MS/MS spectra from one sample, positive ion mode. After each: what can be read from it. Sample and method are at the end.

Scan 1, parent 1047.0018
577.5262 7
605.5523 62 = C39H73O4+
633.5833 103 = C41H77O4+
635.6003 8 = C41H79O4+
661.6133 60 = C43H81O4+
663.6328 25
689.6463 29 = C45H85O4+
691.6617 23 = C45H87O4+
717.6788 81 = C47H89O4+
719.6930 32 = C47H91O4+
745.7076 74 = C49H93O4+
747.7251 128 = C49H95O4+
773.7410 47 = C51H97O4+
775.7545 8 = C51H99O4+
1047.0068 999 = precursor
Interpretation: Tentative composition C67H132NO6+. RT = 750 s

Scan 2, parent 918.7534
311.2367 12 = C22H31O+
339.2900 20 = C21H39O3+
573.4877 188 = C37H65O4+
577.5182 66 = C37H69O4+
578.5208 8
579.5267 9
595.4755 21 = C39H63O4+
601.5126 55
603.5339 133 = C39H71O4+
604.5352 24
605.5457 53
617.5142 18 = C39H69O5+
619.4617 18
619.5282 132 = C39H71O5+
621.4896 11 = C41H65O4+
623.5042 9 = C41H67O4+
631.5549 9
647.5029 11 = C43H67O4+
649.5206 121 = C43H69O4+
883.7709 29
901.7522 102 = C59H99NO5+•
918.7668 999
Interpretation: The ion is C59H100NO6+. (p = 0.92). RT = 601 s

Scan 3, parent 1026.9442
339.2962 6
601.5225 24 = C39H69O4+
603.5322 9 = C39H71O4+
615.5326 52 = C40H71O4+
629.5481 55 = C41H73O4+
643.5517 8
675.6365 13
689.6412 8 = C45H85O4+
699.6248 9 = C46H83O4+
701.6398 101
703.6648 14
713.6464 10 = C47H85O4+
715.6599 56 = C47H87O4+
725.6575 7
727.6610 120 = C48H87O4+
729.6753 40 = C48H89O4+
741.6761 9 = C49H89O4+
753.6782 10 = C50H89O4+
941.8717 7 = C65H113O3+
968.8868 23
1009.9152 48 = C66H121O6+
1026.9431 999 = precursor
Interpretation: Ion C66H124NO6+, likely [M+NH4]+ of C66H120O6; structure open. Class: Glycerolipids. (p = 0.95). RT = 688 s

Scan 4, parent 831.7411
523.4548 9
549.4852 445 = C35H65O4+
551.5045 18 = C35H67O4+
575.5077 196
577.5190 390 = C37H69O4+
603.5322 106 = C39H71O4+
813.7043 10
813.7383 27
831.7404 999 = precursor
Interpretation: Ion C53H99O6+, likely [M+H]+ of C53H98O6; structure open. Class: Glycerolipids. (p = 0.94). RT = 622 s

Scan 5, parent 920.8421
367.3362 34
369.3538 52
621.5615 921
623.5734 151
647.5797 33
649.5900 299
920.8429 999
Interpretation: Unassigned. RT = 691 s

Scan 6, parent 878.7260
533.4559 649 = C34H61O4+
561.4891 170 = C36H65O4+
563.5052 569 = C36H67O4+
575.5017 246 = C37H67O4+
576.5053 94
577.5119 590
578.5201 200
579.5005 999 = C36H67O5+
589.5236 92
591.5222 865 = C37H69NO4+•
593.5161 152 = C37H69O5+
601.5189 110 = C39H69O4+
603.5332 252 = C39H71O4+
605.5385 680 = C38H71NO4+•
606.5535 224
609.4883 165 = C40H65O4+
619.5312 196 = C39H71O5+
796.6517 503
805.7819 135
843.7479 171
860.7878 116
861.7472 508
Interpretation: The ion is C56H96NO6+. Class: Glycerolipids. (p = 0.96). RT = 585 s

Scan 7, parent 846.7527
184.0710 10
237.2245 9
313.2671 6
339.2720 5
521.4598 9
523.4711 12 = C33H63O4+
547.4706 248 = C35H63O4+
548.4826 6
549.4825 69
573.4886 46 = C37H65O4+
574.5223 5
575.5030 252 = C37H67O4+
576.5020 14 = C36H66NO4+
577.5085 87 = C36H67NO4+•
601.5197 18 = C39H69O4+
603.5211 30 = C38H69NO4+•
603.5472 34
788.6260 20
829.7084 23
829.7400 7
846.7556 999 = precursor
Interpretation: The ion is C53H100NO6+. (p = 0.99). RT = 686 s

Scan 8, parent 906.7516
311.2387 9 = C22H31O+
339.2933 13
559.4727 11 = C36H63O4+
561.4888 147 = C36H65O4+
575.5064 49
577.5143 9
589.5156 27
591.5386 25 = C41H69NO+•
603.5334 130 = C39H71O4+
607.4723 10 = C40H63O4+
607.5242 22
619.4731 9 = C41H63O4+
619.5285 9 = C39H71O5+
621.4865 21 = C41H65O4+
635.5074 21
637.5152 32
649.5087 8
824.6809 44 = C52H90NO6+
888.8116 9
889.7307 33 = C58H97O6+
899.7203 12
906.7642 999 = precursor
Interpretation: The ion is C58H100NO6+. (p = 0.97). RT = 601 s

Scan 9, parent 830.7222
507.4400 105 = C32H59O4+
519.4390 22 = C33H59O4+
521.4555 55 = C33H61O4+
522.5227 56 = C34H68NO2+
531.4414 97 = C34H59O4+
533.4555 138 = C34H61O4+
535.4728 46 = C34H63O4+
545.4557 71 = C35H61O4+
547.4722 64 = C35H63O4+
548.5400 41 = C36H70NO2+
559.4717 185 = C36H63O4+
561.4871 199 = C36H65O4+
571.4715 25 = C37H63O4+
573.4888 85 = C37H65O4+
575.5026 141 = C37H67O4+
587.5002 65 = C38H67O4+
589.5149 26
599.5008 37 = C39H67O4+
601.5200 31 = C39H69O4+
812.7853 90
813.6969 72 = C52H93O6+
830.7247 999 = precursor
Interpretation: The ion is C52H96NO6+. Class: Glycerolipids. (p = 0.97). RT = 592 s

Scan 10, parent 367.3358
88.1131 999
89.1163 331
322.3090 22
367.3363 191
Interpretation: No confident match or formula. RT = 696 s

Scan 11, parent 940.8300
285.2622 8
303.2711 7
339.2917 14
575.5076 7
589.5220 27 = C38H69O4+
591.5444 7
601.5229 8
603.5354 141 = C39H71O4+
604.5433 7
615.5402 50
627.5242 8
629.5507 35 = C41H73O4+
641.5495 249 = C42H73O4+
643.5637 7
655.5569 13
655.5831 11
669.5741 8
905.7779 10
922.8719 15
922.9061 26
923.8074 89 = C60H107O6+
940.8319 999 = precursor
Interpretation: The ion is C60H110NO6+. Class: Glycerolipids. (p = 0.99). RT = 633 s

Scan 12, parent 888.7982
88.1127 295
259.2069 23
313.2728 53 = C19H37O3+
339.2867 82
549.4831 22
571.4713 25
575.5018 282 = C37H67O4+
577.5184 999 = C37H69O4+
589.4790 104
601.5179 44 = C39H69O4+
603.5327 281 = C39H71O4+
605.5456 113
615.4960 51
617.5089 21
853.7261 83
871.7366 291
Interpretation: The ion is C56H106NO6+. (p = 0.91). RT = 598 s

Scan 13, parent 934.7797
102.1275 10
311.2409 9
339.2901 14 = C21H39O3+
513.4103 8 = C37H53O+
589.5135 117
599.5060 14
603.5361 169 = C39H71O4+
611.5042 24 = C40H67O4+
613.5273 15
617.5587 9
625.5300 11
631.5668 15 = C41H75O4+
635.5063 29 = C42H67O4+
635.5783 8 = C44H75O2+
649.5203 37 = C43H69O4+
661.5283 10
665.5577 13
852.7073 33 = C54H94NO6+
885.7865 24
916.8508 31
917.7717 29
934.7893 999 = precursor
Interpretation: Ion C60H104NO6+, likely [M+NH4]+ of C60H100O6; structure open. Class: Glycerolipids. (p = 0.96). RT = 616 s

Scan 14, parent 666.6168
147.1148 25
159.1135 25
161.1340 23
287.2785 25
367.3325 190
369.3522 999 = C27H45+
649.5880 82
666.6202 240 = precursor
Interpretation: CE 18:2, C45H76O2, [M+NH4]+; cholesteryl ester by its class-specific fragments. Double-bond position and branching are not determined. RT = 645 s

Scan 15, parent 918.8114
339.2891 29 = C21H39O3+
477.3944 32 = C30H53O4+
493.3892 37 = C30H53O5+
573.4890 121 = C37H65O4+
577.5195 186
591.4971 102
593.5138 39
601.5187 164 = C39H69O4+
603.5346 579 = C39H71O4+
605.5475 85
617.5145 67 = C39H69O5+
619.5290 999 = C39H71O5+
621.4874 38
631.5653 64
645.5446 30 = C41H73O5+
647.5042 30
883.7754 92
901.7854 233
918.8042 917 = precursor
Interpretation: [M+NH4]+ of C57H104O7. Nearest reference: TG 54:3;O; the fit is partial. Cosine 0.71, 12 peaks. RT = 590 s

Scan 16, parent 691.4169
301.1410 300 = C16H22NaO4+
413.2659 999 = C24H38NaO4+
691.4177 350 = precursor
Interpretation: The ion is C40H60NaO8+. (p = 0.91). RT = 736 s

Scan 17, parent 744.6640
161.1313 20
367.3383 32
369.3507 999 = C27H45+
603.5361 287 = C42H69NO+•
727.6379 30
744.6682 483 = precursor
Interpretation: The ion is C51H86NO2+. (p = 1.00). RT = 656 s

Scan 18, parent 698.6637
285.2443 72
313.2759 147 = C22H35N+•
425.3992 234 = C27H53O3+
453.4304 122 = C29H57O3+
663.6251 999 = C43H83O4+
681.6367 47 = C43H85O5+
698.6656 354 = precursor
Interpretation: diacylglycerol; DG 40:0; C43H84O5; [M+NH4]+. RT = 579 s

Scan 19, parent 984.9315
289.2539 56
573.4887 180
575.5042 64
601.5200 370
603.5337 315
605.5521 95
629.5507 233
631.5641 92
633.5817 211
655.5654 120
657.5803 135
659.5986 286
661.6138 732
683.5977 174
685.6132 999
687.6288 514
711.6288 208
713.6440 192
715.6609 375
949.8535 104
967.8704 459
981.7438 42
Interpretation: No confident match or formula. RT = 670 s

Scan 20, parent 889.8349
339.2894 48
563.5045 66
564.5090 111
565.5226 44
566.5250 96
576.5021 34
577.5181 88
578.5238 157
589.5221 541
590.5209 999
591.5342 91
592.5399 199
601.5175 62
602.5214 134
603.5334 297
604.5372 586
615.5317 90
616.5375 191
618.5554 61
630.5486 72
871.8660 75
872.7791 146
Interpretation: Not annotated. RT = 633 s

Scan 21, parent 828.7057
264.2680 25 = C18H34N+
502.5001 16 = C34H64NO+
505.4230 29 = C32H57O4+
507.4409 24 = C32H59O4+
519.4427 44 = C33H59O4+
522.5228 173 = C34H68NO2+
529.4243 26 = C34H57O4+
531.4399 53 = C34H59O4+
533.4548 23 = C34H61O4+
540.5344 39 = C34H70NO3+
545.4576 20 = C35H61O4+
546.5232 18 = C36H68NO2+
557.4561 52 = C36H61O4+
559.4675 110
561.4883 42 = C36H65O4+
571.4716 18 = C37H63O4+
573.4850 83 = C37H65O4+
575.5021 20 = C37H67O4+
585.4830 24
810.7704 247
811.6797 43 = C52H91O6+
828.7151 999 = precursor
Interpretation: The ion is best explained as C52H94NO6+. RT = 582 s

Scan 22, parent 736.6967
161.1304 26
178.9983 24
184.0723 27
229.1958 28
273.2548 43
287.2697 43
301.2921 63
369.3522 999 = C27H45+
381.3512 104 = C28H45+
383.3657 434 = C28H47+
701.5739 25
719.6643 120
719.6904 25
736.6964 435 = precursor
Interpretation: [M+NH4]+ of CE 23:2, C50H86O2 (rule-based lipid annotation). RT = 686 s

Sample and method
Sample origin: Homo sapiens
This injection: time: 24 hours; dose: 200 uM; medium: delipidated serum DMEM; strain: HuH-7_Lok; treatment: BSA-oleic acid; genotype: empty vector; material: cells; method: positive mode QTOF
Data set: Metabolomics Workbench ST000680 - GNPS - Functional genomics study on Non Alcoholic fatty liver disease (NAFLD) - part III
